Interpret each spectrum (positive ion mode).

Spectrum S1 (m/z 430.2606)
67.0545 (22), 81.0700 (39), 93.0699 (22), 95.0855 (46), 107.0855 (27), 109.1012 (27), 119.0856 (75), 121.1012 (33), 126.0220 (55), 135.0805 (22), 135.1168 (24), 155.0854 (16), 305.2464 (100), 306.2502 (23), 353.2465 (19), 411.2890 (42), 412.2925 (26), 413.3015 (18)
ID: Best ion formula, uncertain: C22H40NO5S+. RT = 5.1 min.
Fragment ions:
67.0545 C5H7+
81.0700 C6H9+
93.0699 C7H9+
95.0855 C7H11+
107.0855 C8H11+
109.1012 C8H13+
119.0856 C9H11+
121.1012 C9H13+
126.0220 C2H8NO3S+
135.0805 C9H11O+
135.1168 C10H15+
155.0854 C12H11+
305.2464 C20H33O2+

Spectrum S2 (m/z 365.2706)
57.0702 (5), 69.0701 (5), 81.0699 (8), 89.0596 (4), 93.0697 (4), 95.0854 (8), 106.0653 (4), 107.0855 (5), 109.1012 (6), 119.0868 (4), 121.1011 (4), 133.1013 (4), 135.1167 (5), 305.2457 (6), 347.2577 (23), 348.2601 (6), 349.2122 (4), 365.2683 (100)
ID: The ion is C22H37O4+. RT = 5.3 min.
Fragment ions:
57.0702 C4H9+
69.0701 C5H9+
81.0699 C6H9+
93.0697 C7H9+
95.0854 C7H11+
107.0855 C8H11+
109.1012 C8H13+
119.0868 C9H11+
121.1011 C9H13+
133.1013 C10H13+
135.1167 C10H15+
305.2457 C20H33O2+
347.2577 C22H35O3+
365.2683 C22H37O4+ (precursor)

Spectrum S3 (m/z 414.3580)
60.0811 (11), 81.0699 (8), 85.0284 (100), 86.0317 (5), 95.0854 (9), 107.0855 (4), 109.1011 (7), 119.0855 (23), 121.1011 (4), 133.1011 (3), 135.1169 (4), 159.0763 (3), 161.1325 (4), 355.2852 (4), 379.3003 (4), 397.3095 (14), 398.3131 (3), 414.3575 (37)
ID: [M+H]+ of CAR 17:0, C24H47NO4 (rule-based lipid annotation). RT = 5.3 min.
Fragment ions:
60.0811 C3H10N+
81.0699 C6H9+
85.0284 C4H5O2+
95.0854 C7H11+
107.0855 C8H11+
109.1011 C8H13+
119.0855 C9H11+
135.1169 C10H15+
355.2852 C21H39O4+
414.3575 C24H48NO4+ (precursor)

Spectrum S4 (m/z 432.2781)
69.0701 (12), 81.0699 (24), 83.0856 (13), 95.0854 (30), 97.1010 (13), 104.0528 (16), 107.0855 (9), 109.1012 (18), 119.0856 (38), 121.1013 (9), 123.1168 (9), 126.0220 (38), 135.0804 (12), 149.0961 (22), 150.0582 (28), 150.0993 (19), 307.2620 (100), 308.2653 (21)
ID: Ion C22H42NO5S+, likely [M+H]+ of C22H41NO5S; structure open. RT = 5.4 min.
Fragment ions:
69.0701 C5H9+
81.0699 C6H9+
83.0856 C6H11+
95.0854 C7H11+
97.1010 C7H13+
104.0528 C4H10NS+
107.0855 C8H11+
109.1012 C8H13+
119.0856 C9H11+
121.1013 C9H13+
123.1168 C9H15+
126.0220 C2H8NO3S+
135.0804 C9H11O+
149.0961 C10H13O+
150.0582 C5H12NO2S+
307.2620 C20H35O2+

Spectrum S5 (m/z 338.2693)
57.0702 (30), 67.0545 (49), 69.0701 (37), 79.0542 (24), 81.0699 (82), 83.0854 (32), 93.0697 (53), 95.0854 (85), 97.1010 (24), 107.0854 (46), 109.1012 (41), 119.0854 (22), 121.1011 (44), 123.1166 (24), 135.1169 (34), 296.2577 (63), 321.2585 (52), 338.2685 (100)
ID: The ion is C20H36NO3+. RT = 5.4 min.
Fragment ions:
57.0702 C4H9+
67.0545 C5H7+
69.0701 C5H9+
79.0542 C6H7+
81.0699 C6H9+
83.0854 C6H11+
93.0697 C7H9+
95.0854 C7H11+
97.1010 C7H13+
107.0854 C8H11+
109.1012 C8H13+
119.0854 C9H11+
121.1011 C9H13+
123.1166 C9H15+
135.1169 C10H15+
296.2577 C18H34NO2+
338.2685 C20H36NO3+ (precursor)

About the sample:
Organism or sample type: Mus musculus
Mass spectrometer: Q-Exactive
Preparation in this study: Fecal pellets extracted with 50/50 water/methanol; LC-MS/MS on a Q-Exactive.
Sample: latitude and longitude as deposited: 32.84 N, 117.26 W; dose: 4 weeks; treatment: room air control; time: collection 6; genotype: LDLR knockout; cage: 11; extract: 50/50 water/methanol; material: feces; medium: high-fat diet; setting: On counter
Project: Mouse Fecal Metabolites
MassIVE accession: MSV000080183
